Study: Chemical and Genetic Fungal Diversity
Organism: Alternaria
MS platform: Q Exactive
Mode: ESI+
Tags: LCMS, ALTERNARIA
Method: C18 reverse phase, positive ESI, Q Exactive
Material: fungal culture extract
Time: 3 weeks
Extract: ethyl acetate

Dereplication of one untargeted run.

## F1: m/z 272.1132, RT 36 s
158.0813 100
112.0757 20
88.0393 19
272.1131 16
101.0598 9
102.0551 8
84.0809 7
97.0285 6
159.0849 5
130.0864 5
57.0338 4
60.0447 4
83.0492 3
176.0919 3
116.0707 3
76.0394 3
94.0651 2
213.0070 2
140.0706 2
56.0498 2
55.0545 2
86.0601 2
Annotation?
Tentative composition C12H18NO6+. Likely class: Carboxylic acids and derivatives.
Assigned peaks: m/z 272.1131 C12H18NO6+ (precursor); m/z 158.0813 C7H12NO3+; m/z 130.0864 C6H12NO2+; m/z 112.0757 C6H10NO+; m/z 102.0551 C4H8NO2+; m/z 101.0598 C5H9O2+; m/z 97.0285 C5H5O2+; m/z 88.0393 C3H6NO2+; m/z 84.0809 C5H10N+

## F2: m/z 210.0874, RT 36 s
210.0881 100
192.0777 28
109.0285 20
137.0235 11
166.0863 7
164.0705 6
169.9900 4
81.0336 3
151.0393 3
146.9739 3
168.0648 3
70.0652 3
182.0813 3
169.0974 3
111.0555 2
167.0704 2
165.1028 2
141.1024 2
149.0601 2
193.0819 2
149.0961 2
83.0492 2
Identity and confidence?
The ion is C9H12N3O3+.
Assigned peaks: m/z 210.0881 C9H12N3O3+ (precursor); m/z 192.0777 C9H10N3O2+; m/z 168.0648 C8H10NO3+; m/z 151.0393 C8H7O3+; m/z 137.0235 C7H5O3+; m/z 111.0555 C5H7N2O+; m/z 109.0285 C6H5O2+; m/z 83.0492 C5H7O+; m/z 81.0336 C5H5O+; m/z 70.0652 C4H8N+

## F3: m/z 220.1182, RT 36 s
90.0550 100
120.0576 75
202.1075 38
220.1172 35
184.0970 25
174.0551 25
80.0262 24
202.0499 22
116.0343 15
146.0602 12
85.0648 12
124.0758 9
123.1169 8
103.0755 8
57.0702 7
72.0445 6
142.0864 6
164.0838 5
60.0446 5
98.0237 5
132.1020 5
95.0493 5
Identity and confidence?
Level 3: C9H17NO5 | [M+H]+ | pantothenic acid or isomer | CC(C)(CO)C(O)C(=O)NCCC(=O)O. Class: Organic oxygen compounds > Organooxygen compounds.
Assigned peaks: m/z 220.1172 C9H18NO5+ (precursor); m/z 202.1075 C9H16NO4+; m/z 184.0970 C9H14NO3+; m/z 142.0864 C7H12NO2+; m/z 124.0758 C7H10NO+; m/z 116.0343 C4H6NO3+; m/z 103.0755 C5H11O2+; m/z 98.0237 C4H4NO2+; m/z 95.0493 C6H7O+; m/z 90.0550 C3H8NO2+; m/z 85.0648 C5H9O+; m/z 72.0445 C3H6NO+; m/z 57.0702 C4H9+

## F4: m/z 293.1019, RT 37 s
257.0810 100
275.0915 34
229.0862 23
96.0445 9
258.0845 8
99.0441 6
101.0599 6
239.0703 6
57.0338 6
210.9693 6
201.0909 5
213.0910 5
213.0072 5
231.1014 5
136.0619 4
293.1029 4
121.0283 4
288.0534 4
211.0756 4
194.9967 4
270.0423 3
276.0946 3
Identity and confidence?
C15H16O6, [M+H]+: Altenuene or an isomer (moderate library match). COc1cc(O)c2c(c1)C1=CC(O)C(O)CC1(C)OC2=O. Belongs to Benzopyrans.
Assigned peaks: m/z 293.1029 C15H17O6+ (precursor); m/z 275.0915 C15H15O5+; m/z 257.0810 C15H13O4+; m/z 239.0703 C15H11O3+; m/z 231.1014 C14H15O3+; m/z 229.0862 C14H13O3+; m/z 213.0910 C14H13O2+; m/z 211.0756 C14H11O2+; m/z 201.0909 C13H13O2+

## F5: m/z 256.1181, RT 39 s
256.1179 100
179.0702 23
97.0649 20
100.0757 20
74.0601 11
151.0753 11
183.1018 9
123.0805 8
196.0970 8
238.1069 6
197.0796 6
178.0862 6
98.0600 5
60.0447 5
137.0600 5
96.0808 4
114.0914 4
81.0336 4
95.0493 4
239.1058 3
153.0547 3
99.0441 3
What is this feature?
The ion is C12H18NO5+.
Assigned peaks: m/z 256.1179 C12H18NO5+ (precursor); m/z 238.1069 C12H16NO4+; m/z 196.0970 C10H14NO3+; m/z 183.1018 C10H15O3+; m/z 179.0702 C10H11O3+; m/z 178.0862 C10H12NO2+; m/z 153.0547 C8H9O3+; m/z 151.0753 C9H11O2+; m/z 137.0600 C8H9O2+; m/z 123.0805 C8H11O+; m/z 114.0914 C6H12NO+; m/z 100.0757 C5H10NO+; m/z 99.0441 C5H7O2+; m/z 98.0600 C5H8NO+; m/z 97.0649 C6H9O+; m/z 96.0808 C6H10N+; m/z 95.0493 C6H7O+; m/z 81.0336 C5H5O+; m/z 74.0601 C3H8NO+; m/z 60.0447 C2H6NO+

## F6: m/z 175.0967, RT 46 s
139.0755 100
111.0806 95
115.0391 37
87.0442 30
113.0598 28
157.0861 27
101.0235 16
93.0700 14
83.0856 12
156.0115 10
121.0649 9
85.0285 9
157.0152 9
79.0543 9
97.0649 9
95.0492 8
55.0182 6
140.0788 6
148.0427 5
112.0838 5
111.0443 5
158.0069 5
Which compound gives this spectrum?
Likely formula C8H14O4 ([M+H]+, ion C8H15O4+).
Assigned peaks: m/z 157.0861 C8H13O3+; m/z 139.0755 C8H11O2+; m/z 121.0649 C8H9O+; m/z 115.0391 C5H7O3+; m/z 113.0598 C6H9O2+; m/z 111.0806 C7H11O+; m/z 111.0443 C6H7O2+; m/z 101.0235 C4H5O3+; m/z 97.0649 C6H9O+; m/z 95.0492 C6H7O+; m/z 93.0700 C7H9+; m/z 87.0442 C4H7O2+; m/z 85.0285 C4H5O2+; m/z 83.0856 C6H11+; m/z 79.0543 C6H7+; m/z 55.0182 C3H3O+

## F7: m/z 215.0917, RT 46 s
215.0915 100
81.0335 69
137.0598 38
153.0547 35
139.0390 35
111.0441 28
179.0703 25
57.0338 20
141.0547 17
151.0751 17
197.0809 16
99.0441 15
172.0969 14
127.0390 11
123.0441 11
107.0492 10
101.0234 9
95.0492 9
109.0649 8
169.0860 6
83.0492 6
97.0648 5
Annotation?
Likely formula C10H14O5 ([M+H]+, ion C10H15O5+).
Assigned peaks: m/z 215.0915 C10H15O5+ (precursor); m/z 197.0809 C10H13O4+; m/z 179.0703 C10H11O3+; m/z 169.0860 C9H13O3+; m/z 153.0547 C8H9O3+; m/z 151.0751 C9H11O2+; m/z 141.0547 C7H9O3+; m/z 139.0390 C7H7O3+; m/z 137.0598 C8H9O2+; m/z 127.0390 C6H7O3+; m/z 123.0441 C7H7O2+; m/z 111.0441 C6H7O2+; m/z 109.0649 C7H9O+; m/z 107.0492 C7H7O+; m/z 101.0234 C4H5O3+; m/z 99.0441 C5H7O2+; m/z 97.0648 C6H9O+; m/z 95.0492 C6H7O+; m/z 83.0492 C5H7O+; m/z 81.0335 C5H5O+; m/z 57.0338 C3H5O+

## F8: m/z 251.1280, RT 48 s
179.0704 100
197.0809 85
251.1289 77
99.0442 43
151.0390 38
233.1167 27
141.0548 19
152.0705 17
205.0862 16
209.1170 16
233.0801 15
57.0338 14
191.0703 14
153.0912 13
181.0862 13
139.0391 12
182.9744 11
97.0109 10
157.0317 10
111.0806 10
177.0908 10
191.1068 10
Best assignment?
Likely formula C14H18O4 ([M+H]+, ion C14H19O4+).
Assigned peaks: m/z 251.1289 C14H19O4+ (precursor); m/z 233.1167 C14H17O3+; m/z 209.1170 C12H17O3+; m/z 205.0862 C12H13O3+; m/z 197.0809 C10H13O4+; m/z 191.1068 C12H15O2+; m/z 191.0703 C11H11O3+; m/z 181.0862 C10H13O3+; m/z 179.0704 C10H11O3+; m/z 177.0908 C11H13O2+; m/z 153.0912 C9H13O2+; m/z 151.0390 C8H7O3+; m/z 141.0548 C7H9O3+; m/z 139.0391 C7H7O3+; m/z 111.0806 C7H11O+; m/z 99.0442 C5H7O2+; m/z 57.0338 C3H5O+

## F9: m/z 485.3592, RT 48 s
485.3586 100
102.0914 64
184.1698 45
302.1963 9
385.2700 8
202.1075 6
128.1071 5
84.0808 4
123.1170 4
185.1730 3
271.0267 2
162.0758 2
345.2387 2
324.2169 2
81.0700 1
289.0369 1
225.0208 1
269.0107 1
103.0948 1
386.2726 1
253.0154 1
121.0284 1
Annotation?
Likely formula C26H48N2O6 ([M+H]+, ion C26H49N2O6+). Likely class: Piperidines.
Structure candidates for C26H48N2O6 [M+H]+, most likely first: CC1(C)CC(OC(=O)CCC(=O)OC2CC(C)(C)N(CCO)C(C)(C)C2)CC(C)(C)N1CCO 49%; CCON1C(C)(C)CC(OC(=O)CCC(=O)OC2CC(C)(C)N(OCC)C(C)(C)C2)CC1(C)C 5%; other 46%
Assigned peaks: m/z 485.3586 C26H49N2O6+ (precursor); m/z 385.2700 C20H37N2O5+; m/z 302.1963 C15H28NO5+; m/z 202.1075 C9H16NO4+; m/z 184.1698 C11H22NO+; m/z 128.1071 C7H14NO+; m/z 123.1170 C9H15+; m/z 102.0914 C5H12NO+; m/z 84.0808 C5H10N+

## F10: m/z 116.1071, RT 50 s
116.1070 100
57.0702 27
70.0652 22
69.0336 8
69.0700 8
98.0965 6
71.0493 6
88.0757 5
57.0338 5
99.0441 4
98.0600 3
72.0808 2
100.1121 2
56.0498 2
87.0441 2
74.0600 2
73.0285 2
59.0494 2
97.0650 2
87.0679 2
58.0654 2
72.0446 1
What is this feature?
The ion is C6H14NO+.
Assigned peaks: m/z 116.1070 C6H14NO+ (precursor); m/z 98.0965 C6H12N+; m/z 88.0757 C4H10NO+; m/z 74.0600 C3H8NO+; m/z 72.0808 C4H10N+; m/z 72.0446 C3H6NO+; m/z 71.0493 C4H7O+; m/z 70.0652 C4H8N+; m/z 69.0700 C5H9+; m/z 59.0494 C3H7O+; m/z 58.0654 C3H8N+; m/z 57.0702 C4H9+; m/z 57.0338 C3H5O+; m/z 56.0498 C3H6N+

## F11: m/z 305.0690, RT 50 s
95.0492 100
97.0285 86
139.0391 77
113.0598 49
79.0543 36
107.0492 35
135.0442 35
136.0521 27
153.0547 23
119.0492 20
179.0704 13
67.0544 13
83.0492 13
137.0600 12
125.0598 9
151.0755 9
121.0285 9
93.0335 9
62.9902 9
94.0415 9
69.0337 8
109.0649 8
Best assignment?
Likely formula C12H16O7S ([M+H]+, ion C12H17O7S+). This ion alone may not settle the call.
Assigned peaks: m/z 179.0704 C10H11O3+; m/z 153.0547 C8H9O3+; m/z 151.0755 C9H11O2+; m/z 139.0391 C7H7O3+; m/z 137.0600 C8H9O2+; m/z 136.0521 C8H8O2+•; m/z 135.0442 C8H7O2+; m/z 125.0598 C7H9O2+; m/z 121.0285 C7H5O2+; m/z 119.0492 C8H7O+; m/z 113.0598 C6H9O2+; m/z 109.0649 C7H9O+; m/z 107.0492 C7H7O+; m/z 97.0285 C5H5O2+; m/z 95.0492 C6H7O+; m/z 93.0335 C6H5O+; m/z 83.0492 C5H7O+; m/z 79.0543 C6H7+; m/z 69.0337 C4H5O+; m/z 67.0544 C5H7+; m/z 62.9902 CH3OS+

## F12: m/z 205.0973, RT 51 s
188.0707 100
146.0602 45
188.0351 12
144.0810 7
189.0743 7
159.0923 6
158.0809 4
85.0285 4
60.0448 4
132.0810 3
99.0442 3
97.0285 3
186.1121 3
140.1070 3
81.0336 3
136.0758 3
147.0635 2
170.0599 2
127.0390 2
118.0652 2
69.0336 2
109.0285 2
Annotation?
Formula C11H12N2O2, ion [M+H]+. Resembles Tryptophan (C(c1c[nH]c2ccccc12)C(N)C(=O)O) but not peak for peak; possibly an isomer. The isomer O=C(O)CNCc1c[nH]c2ccccc12 fits about as well. Compound class: Organoheterocyclic compounds > Indoles and derivatives.
Assigned peaks: m/z 188.0707 C11H10NO2+; m/z 170.0599 C11H8NO+; m/z 159.0923 C10H11N2+; m/z 146.0602 C9H8NO+; m/z 144.0810 C10H10N+; m/z 132.0810 C9H10N+; m/z 118.0652 C8H8N+

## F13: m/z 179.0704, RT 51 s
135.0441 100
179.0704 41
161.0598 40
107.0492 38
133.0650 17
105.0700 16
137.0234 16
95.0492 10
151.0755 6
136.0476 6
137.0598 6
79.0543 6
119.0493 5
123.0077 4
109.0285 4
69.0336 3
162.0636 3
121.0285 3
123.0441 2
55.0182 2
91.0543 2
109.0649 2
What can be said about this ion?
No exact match. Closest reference: Caffeic acid, O=C(O)C=Cc1ccc(O)c(O)c1 ([M+H-H2O]+ 163.0390), shifted by +16.0313 (+CH4). That gives C10H11O3+. The link is tentative. Co-elutes with F8, which gives this ion as a fragment: possibly formed in the source.
Assigned peaks: m/z 179.0704 C10H11O3+ (precursor); m/z 161.0598 C10H9O2+; m/z 151.0755 C9H11O2+; m/z 135.0441 C8H7O2+; m/z 133.0650 C9H9O+; m/z 107.0492 C7H7O+; m/z 105.0700 C8H9+; m/z 95.0492 C6H7O+; m/z 79.0543 C6H7+

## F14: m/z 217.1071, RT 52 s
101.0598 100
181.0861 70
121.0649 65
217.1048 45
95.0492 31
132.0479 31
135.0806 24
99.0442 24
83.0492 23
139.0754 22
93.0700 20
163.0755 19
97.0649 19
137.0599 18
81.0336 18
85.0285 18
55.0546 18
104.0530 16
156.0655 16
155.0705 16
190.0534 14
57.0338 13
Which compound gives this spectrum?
The ion is C10H17O5+.
Assigned peaks: m/z 217.1048 C10H17O5+ (precursor); m/z 181.0861 C10H13O3+; m/z 163.0755 C10H11O2+; m/z 155.0705 C8H11O3+; m/z 139.0754 C8H11O2+; m/z 137.0599 C8H9O2+; m/z 135.0806 C9H11O+; m/z 121.0649 C8H9O+; m/z 101.0598 C5H9O2+; m/z 99.0442 C5H7O2+; m/z 97.0649 C6H9O+; m/z 95.0492 C6H7O+; m/z 93.0700 C7H9+; m/z 85.0285 C4H5O2+; m/z 83.0492 C5H7O+; m/z 81.0336 C5H5O+; m/z 57.0338 C3H5O+; m/z 55.0546 C4H7+

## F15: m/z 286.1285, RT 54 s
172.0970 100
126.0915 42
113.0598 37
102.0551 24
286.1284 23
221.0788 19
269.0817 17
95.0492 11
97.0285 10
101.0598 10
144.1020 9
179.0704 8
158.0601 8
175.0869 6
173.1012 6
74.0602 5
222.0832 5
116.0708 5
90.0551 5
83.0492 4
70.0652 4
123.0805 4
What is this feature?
Likely formula C13H19NO6 ([M+H]+, ion C13H20NO6+). Likely class: Carboxylic acids and derivatives.
Assigned peaks: m/z 286.1284 C13H20NO6+ (precursor); m/z 179.0704 C10H11O3+; m/z 172.0970 C8H14NO3+; m/z 158.0601 C10H8NO+; m/z 144.1020 C7H14NO2+; m/z 126.0915 C7H12NO+; m/z 123.0805 C8H11O+; m/z 116.0708 C5H10NO2+; m/z 113.0598 C6H9O2+; m/z 102.0551 C4H8NO2+; m/z 101.0598 C5H9O2+; m/z 97.0285 C5H5O2+; m/z 95.0492 C6H7O+; m/z 90.0551 C3H8NO2+; m/z 83.0492 C5H7O+; m/z 74.0602 C3H8NO+; m/z 70.0652 C4H8N+

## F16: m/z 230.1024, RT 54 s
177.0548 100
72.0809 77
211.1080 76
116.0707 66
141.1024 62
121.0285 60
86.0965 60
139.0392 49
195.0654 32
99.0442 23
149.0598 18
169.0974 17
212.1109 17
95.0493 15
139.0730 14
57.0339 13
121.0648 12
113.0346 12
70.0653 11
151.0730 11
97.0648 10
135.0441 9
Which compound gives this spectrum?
The ion is C10H16NO5+.
Assigned peaks: m/z 195.0654 C10H11O4+; m/z 177.0548 C10H9O3+; m/z 149.0598 C9H9O2+; m/z 139.0392 C7H7O3+; m/z 135.0441 C8H7O2+; m/z 121.0648 C8H9O+; m/z 121.0285 C7H5O2+; m/z 99.0442 C5H7O2+; m/z 97.0648 C6H9O+; m/z 95.0493 C6H7O+; m/z 57.0339 C3H5O+

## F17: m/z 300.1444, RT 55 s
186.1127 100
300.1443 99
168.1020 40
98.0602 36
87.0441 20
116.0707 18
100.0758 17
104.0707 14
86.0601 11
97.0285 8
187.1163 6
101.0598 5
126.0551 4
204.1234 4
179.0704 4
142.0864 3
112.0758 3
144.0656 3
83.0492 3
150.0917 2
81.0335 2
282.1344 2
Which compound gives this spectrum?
The ion is C14H22NO6+.
Assigned peaks: m/z 300.1443 C14H22NO6+ (precursor); m/z 204.1234 C9H18NO4+; m/z 186.1127 C9H16NO3+; m/z 168.1020 C9H14NO2+; m/z 126.0551 C6H8NO2+; m/z 116.0707 C5H10NO2+; m/z 104.0707 C4H10NO2+; m/z 101.0598 C5H9O2+; m/z 100.0758 C5H10NO+; m/z 98.0602 C5H8NO+; m/z 97.0285 C5H5O2+; m/z 87.0441 C4H7O2+; m/z 86.0601 C4H8NO+

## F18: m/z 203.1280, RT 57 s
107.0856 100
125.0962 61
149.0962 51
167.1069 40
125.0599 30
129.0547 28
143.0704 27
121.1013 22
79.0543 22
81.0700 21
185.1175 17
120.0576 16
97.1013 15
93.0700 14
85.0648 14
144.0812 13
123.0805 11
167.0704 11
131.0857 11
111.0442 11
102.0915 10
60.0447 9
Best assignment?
Likely formula C10H18O4 ([M+H]+, ion C10H19O4+).
Assigned peaks: m/z 185.1175 C10H17O3+; m/z 167.1069 C10H15O2+; m/z 149.0962 C10H13O+; m/z 143.0704 C7H11O3+; m/z 131.0857 C10H11+; m/z 129.0547 C6H9O3+; m/z 125.0962 C8H13O+; m/z 125.0599 C7H9O2+; m/z 123.0805 C8H11O+; m/z 121.1013 C9H13+; m/z 120.0576 C8H8O+•; m/z 111.0442 C6H7O2+; m/z 107.0856 C8H11+; m/z 97.1013 C7H13+; m/z 93.0700 C7H9+; m/z 85.0648 C5H9O+; m/z 81.0700 C6H9+; m/z 79.0543 C6H7+

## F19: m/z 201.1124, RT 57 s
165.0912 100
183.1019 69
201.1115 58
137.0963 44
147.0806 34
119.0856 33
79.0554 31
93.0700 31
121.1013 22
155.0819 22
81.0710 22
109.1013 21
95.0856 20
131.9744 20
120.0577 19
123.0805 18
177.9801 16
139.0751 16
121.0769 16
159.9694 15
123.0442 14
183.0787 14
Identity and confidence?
The ion is C10H17O4+.
Assigned peaks: m/z 201.1115 C10H17O4+ (precursor); m/z 183.1019 C10H15O3+; m/z 165.0912 C10H13O2+; m/z 147.0806 C10H11O+; m/z 139.0751 C8H11O2+; m/z 137.0963 C9H13O+; m/z 123.0805 C8H11O+; m/z 123.0442 C7H7O2+; m/z 121.1013 C9H13+; m/z 120.0577 C8H8O+•; m/z 119.0856 C9H11+; m/z 109.1013 C8H13+; m/z 95.0856 C7H11+; m/z 93.0700 C7H9+

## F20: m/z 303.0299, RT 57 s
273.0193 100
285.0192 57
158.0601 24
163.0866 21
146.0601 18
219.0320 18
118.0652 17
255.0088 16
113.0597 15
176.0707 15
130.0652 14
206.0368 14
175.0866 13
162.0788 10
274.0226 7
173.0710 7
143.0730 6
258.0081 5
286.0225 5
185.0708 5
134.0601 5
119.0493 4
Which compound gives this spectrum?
Likely formula C12H12Cl2N2O3 ([M+H]+, ion C12H13Cl2N2O3+).
Assigned peaks: m/z 285.0192 C12H11Cl2N2O2+; m/z 273.0193 C11H11Cl2N2O2+; m/z 258.0081 C11H10Cl2NO2+; m/z 255.0088 C11H9Cl2N2O+; m/z 219.0320 C11H8ClN2O+; m/z 206.0368 C11H9ClNO+; m/z 185.0708 C11H9N2O+; m/z 176.0707 C10H10NO2+; m/z 175.0866 C10H11N2O+; m/z 173.0710 C10H9N2O+; m/z 163.0866 C9H11N2O+; m/z 162.0788 C9H10N2O+•; m/z 158.0601 C10H8NO+; m/z 146.0601 C9H8NO+; m/z 134.0601 C8H8NO+; m/z 130.0652 C9H8N+; m/z 119.0493 C8H7O+; m/z 118.0652 C8H8N+; m/z 113.0597 C6H9O2+
